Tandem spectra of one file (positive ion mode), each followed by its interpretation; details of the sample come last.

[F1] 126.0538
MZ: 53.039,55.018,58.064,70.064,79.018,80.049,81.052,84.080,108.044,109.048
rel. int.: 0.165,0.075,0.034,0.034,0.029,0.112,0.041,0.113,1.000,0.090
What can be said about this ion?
Ion C6H8NO2+, likely [M+H]+ of C6H7NO2; structure open. RT = 3.1 min.
Annotated peaks: m/z 53.039 C4H5+ (loss of C2H3NO2) | m/z 55.018 C3H3O+ (loss of C3H5NO) | m/z 80.049 C5H6N+ (loss of CH2O2) | m/z 108.044 C6H6NO+ (loss of H2O)

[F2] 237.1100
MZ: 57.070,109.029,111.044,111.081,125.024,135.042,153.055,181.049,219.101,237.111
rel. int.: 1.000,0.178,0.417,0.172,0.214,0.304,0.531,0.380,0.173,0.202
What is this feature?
The ion is C13H17O4+. RT = 0.5 min.
Annotated peaks: m/z 57.070 C4H9+ | m/z 109.029 C6H5O2+ | m/z 111.044 C6H7O2+ | m/z 111.081 C7H11O+ | m/z 125.024 C6H5O3+ | m/z 153.055 C8H9O3+ (loss of C5H8O) | m/z 181.049 C9H9O4+ (loss of C4H8) | m/z 219.101 C13H15O3+ (loss of H2O) | m/z 237.111 C13H17O4+ precursor

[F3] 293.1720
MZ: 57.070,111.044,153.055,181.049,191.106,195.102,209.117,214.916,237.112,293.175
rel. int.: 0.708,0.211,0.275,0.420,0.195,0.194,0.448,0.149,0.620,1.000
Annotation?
Formula only (level 4): C17H24O4, [M+H]+. RT = 2.3 min.
Annotated peaks: m/z 57.070 C4H9+ | m/z 111.044 C6H7O2+ | m/z 153.055 C8H9O3+ | m/z 181.049 C9H9O4+ | m/z 191.106 C12H15O2+ | m/z 195.102 C11H15O3+ (loss of C6H10O) | m/z 209.117 C12H17O3+ (loss of C5H8O) | m/z 237.112 C13H17O4+ (loss of C4H8) | m/z 293.175 C17H25O4+ precursor

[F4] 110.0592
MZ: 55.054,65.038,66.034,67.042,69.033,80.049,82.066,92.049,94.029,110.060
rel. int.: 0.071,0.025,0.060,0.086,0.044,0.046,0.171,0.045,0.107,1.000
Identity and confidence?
Ion C6H8NO+, likely [M+H]+ of C6H7NO; structure open. Class: Pyridines and derivatives. RT = 3.4 min.
Annotated peaks: m/z 55.054 C4H7+ (loss of C2HNO) | m/z 65.038 C5H5+ (loss of CH3NO) | m/z 66.034 C4H4N+ (loss of C2H4O) | m/z 69.033 C4H5O+ (loss of C2H3N) | m/z 80.049 C5H6N+ (loss of CH2O) | m/z 82.066 C5H8N+ (loss of CO) | m/z 92.049 C6H6N+ (loss of H2O) | m/z 94.029 C5H4NO+ (loss of CH4) | m/z 110.060 C6H8NO+ precursor
Possible structures for C6H7NO [M+H]+ (probability): 0.16 6-Methyl-3-hydroxypyridine, Cc1ccc(O)cn1 | 0.09 3-Hydroxy-2-methylpyridine, Cc1ncccc1O | 0.75 none of these

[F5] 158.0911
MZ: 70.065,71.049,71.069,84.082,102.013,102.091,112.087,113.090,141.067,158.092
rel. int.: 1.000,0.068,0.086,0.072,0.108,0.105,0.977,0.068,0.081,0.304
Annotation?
Ion C6H12N3O2+, likely [M+H]+ of C6H11N3O2; structure open. RT = 3.9 min.
Annotated peaks: m/z 70.065 C4H8N+ (loss of C2H4N2O2) | m/z 71.049 C4H7O+ (loss of C2H5N3O) | m/z 84.082 C5H10N+ (loss of CH2N2O2) | m/z 102.091 C5H12NO+ (loss of CN2O) | m/z 112.087 C5H10N3+ (loss of CH2O2) | m/z 158.092 C6H12N3O2+ precursor
Possible structures for C6H11N3O2 [M+H]+ (probability): 0.30 2-amino-5-(cyanoamino)pentanoic acid, N#CNCCCC(N)C(=O)O | 0.23 NC1=NCCCC(C(=O)O)N1 | 0.04 2-amino-2-(propyliminomethylimino)acetic acid, CCCN=CN=C(N)C(=O)O | 0.43 none of these

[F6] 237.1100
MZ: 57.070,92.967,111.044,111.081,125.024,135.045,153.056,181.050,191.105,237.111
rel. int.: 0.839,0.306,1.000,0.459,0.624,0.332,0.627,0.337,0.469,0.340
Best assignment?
The ion is C13H17O4+. RT = 1.0 min.
Annotated peaks: m/z 57.070 C4H9+ | m/z 111.044 C6H7O2+ | m/z 111.081 C7H11O+ | m/z 125.024 C6H5O3+ | m/z 135.045 C8H7O2+ | m/z 153.056 C8H9O3+ (loss of C5H8O) | m/z 181.050 C9H9O4+ (loss of C4H8) | m/z 237.111 C13H17O4+ precursor
Possible structures for C13H16O4 [M+H]+ (probability): 0.15 COc1cc2c(cc1OC)C(=O)CC(C)(C)O2 | 0.85 none of these

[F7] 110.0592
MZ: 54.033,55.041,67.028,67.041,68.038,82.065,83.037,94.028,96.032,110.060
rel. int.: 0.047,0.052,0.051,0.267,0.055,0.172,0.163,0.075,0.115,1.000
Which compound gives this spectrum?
Ion C6H8NO+, likely [M+H]+ of C6H7NO; structure open. RT = 4.0 min.
Annotated peaks: m/z 54.033 C3H4N+ (loss of C3H4O) | m/z 82.065 C5H8N+ (loss of CO) | m/z 94.028 C5H4NO+ (loss of CH4) | m/z 110.060 C6H8NO+ precursor
Possible structures for C6H7NO [M+H]+ (probability): 0.15 6-Methyl-3-hydroxypyridine, Cc1ccc(O)cn1 | 0.07 3-Hydroxy-2-methylpyridine, Cc1ncccc1O | 0.07 1-Methyl-2-pyridone, Cn1ccccc1=O | 0.71 none of these

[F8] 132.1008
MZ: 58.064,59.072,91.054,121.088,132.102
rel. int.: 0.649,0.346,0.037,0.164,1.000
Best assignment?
Ion C6H14NO2+, likely [M+H]+ of C6H13NO2; structure open. RT = 2.8 min.
Annotated peaks: m/z 58.064 C3H8N+ (loss of C3H6O2) | m/z 132.102 C6H14NO2+ precursor
Possible structures for C6H13NO2 [M+H]+ (probability): 0.29 Alanine betaine, CC(C(=O)[O-])[N+](C)(C)C | 0.71 none of these

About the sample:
Organism: Streptomyces sp.
Strain: CBMAI 2043
Medium: GYM
Material: culture broth
Extract: XAD resin adsorption
Title: Endophytic Streptomyces sp. CBMAI 2043
MassIVE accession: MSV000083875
